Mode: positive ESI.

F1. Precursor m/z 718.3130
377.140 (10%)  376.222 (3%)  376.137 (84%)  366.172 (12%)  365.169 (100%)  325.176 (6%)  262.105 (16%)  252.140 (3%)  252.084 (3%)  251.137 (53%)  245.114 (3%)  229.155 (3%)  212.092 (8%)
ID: No confident match or formula. Retention time: 3.1 min.

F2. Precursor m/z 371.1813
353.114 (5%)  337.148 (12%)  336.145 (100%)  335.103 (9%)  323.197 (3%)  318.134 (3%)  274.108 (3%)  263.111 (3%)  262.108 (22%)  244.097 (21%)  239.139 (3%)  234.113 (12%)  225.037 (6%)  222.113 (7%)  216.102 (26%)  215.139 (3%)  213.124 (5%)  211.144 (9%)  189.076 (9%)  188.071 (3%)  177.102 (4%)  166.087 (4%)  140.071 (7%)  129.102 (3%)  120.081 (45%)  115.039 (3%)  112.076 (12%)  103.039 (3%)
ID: C17H27N2O7+; most likely C17H23NO7 as [M+NH4]+. No structure assigned. Class: Carboxylic acids and derivatives. Retention time: 3.1 min.
Assigned peaks: 336.145 = C17H22NO6+ (loss of H2O + NH3) | 262.108 = C14H16NO4+ (loss of C3H11NO3) | 244.097 = C14H14NO3+ (loss of C3H13NO4) | 234.113 = C13H16NO3+ (loss of C4H11NO4) | 222.113 = C12H16NO3+ (loss of C5H11NO4) | 213.124 = C10H17N2O3+ (loss of C7H10O4) | 211.144 = C11H19N2O2+ (loss of C6H8O5) | 189.076 = C8H13O5+ (loss of C9H14N2O2) | 177.102 = C10H13N2O+ (loss of C7H14O6) | 166.087 = C9H12NO2+ | 140.071 = C7H10NO2+ | 112.076 = C6H10NO+

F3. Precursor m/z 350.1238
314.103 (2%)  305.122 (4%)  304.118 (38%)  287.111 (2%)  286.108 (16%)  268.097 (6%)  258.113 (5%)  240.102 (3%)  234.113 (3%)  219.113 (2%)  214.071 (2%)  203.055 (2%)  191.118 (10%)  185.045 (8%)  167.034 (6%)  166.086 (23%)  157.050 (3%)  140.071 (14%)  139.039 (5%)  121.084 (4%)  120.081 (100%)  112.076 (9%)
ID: C17H20NO7+; most likely C17H19NO7 as [M+H]+. No structure assigned. Class: Carboxylic acids and derivatives. Retention time: 3.2 min.
Assigned peaks: 304.118 = C16H18NO5+ (loss of CH2O2) | 286.108 = C16H16NO4+ (loss of CH2O2 + H2O) | 268.097 = C16H14NO3+ (loss of CH6O4) | 258.113 = C15H16NO3+ (loss of C2H4O4) | 185.045 = C8H9O5+ (loss of C9H11NO2) | 167.034 = C8H7O4+ (loss of C9H13NO3) | 166.086 = C9H12NO2+ (loss of C8H8O5) | 140.071 = C7H10NO2+ | 139.039 = C7H7O3+ | 112.076 = C6H10NO+

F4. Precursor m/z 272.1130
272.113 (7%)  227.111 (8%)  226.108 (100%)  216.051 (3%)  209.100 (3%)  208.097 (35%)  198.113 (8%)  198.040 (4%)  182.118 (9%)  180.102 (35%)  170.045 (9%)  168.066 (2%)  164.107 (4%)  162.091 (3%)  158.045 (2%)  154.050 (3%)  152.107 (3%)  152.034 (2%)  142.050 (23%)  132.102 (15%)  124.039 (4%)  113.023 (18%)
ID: C12H18NO6+; most likely C12H17NO6 as [M+H]+. No structure assigned. Retention time: 3.2 min.
Assigned peaks: 272.113 = precursor | 226.108 = C11H16NO4+ (loss of CH2O2) | 208.097 = C11H14NO3+ (loss of CH2O2 + H2O) | 198.113 = C10H16NO3+ (loss of C2H2O3) | 182.118 = C10H16NO2+ (loss of C2H2O4) | 180.102 = C10H14NO2+ (loss of C2H4O4) | 170.045 = C7H8NO4+ (loss of C5H10O2) | 164.107 = C10H14NO+ (loss of C2H4O5) | 142.050 = C6H8NO3+ (loss of C6H10O3) | 132.102 = C6H14NO2+ (loss of C6H4O4) | 124.039 = C6H6NO2+ (loss of C6H12O4) | 113.023 = C5H5O3+ (loss of C7H13NO3)

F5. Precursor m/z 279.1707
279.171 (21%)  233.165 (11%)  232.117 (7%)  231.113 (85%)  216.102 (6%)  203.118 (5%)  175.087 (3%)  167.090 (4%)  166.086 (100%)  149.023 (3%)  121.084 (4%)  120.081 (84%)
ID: Ion formula C15H23N2O3+; adduct and structure open. Retention time: 3.2 min.
Assigned peaks: 279.171 = precursor | 233.165 = C14H21N2O+ (loss of CH2O2) | 231.113 = C13H15N2O2+ (loss of C2H8O) | 216.102 = C13H14NO2+ (loss of C2H9NO) | 203.118 = C12H15N2O+ (loss of C3H8O2) | 166.086 = C9H12NO2+ (loss of C6H11NO)

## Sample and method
Sample origin: Viridibacillus sp. OK051
Mass spectrometer: Q Exactive
This injection: medium: R2A; strain: Viridibacillus sp. OK051; extract: methanol-water (1:1); method: C18 reverse phase, positive mode, Q Exactive; material: culture supernatant
Project: Populus trees 153 microbial isolates
Repository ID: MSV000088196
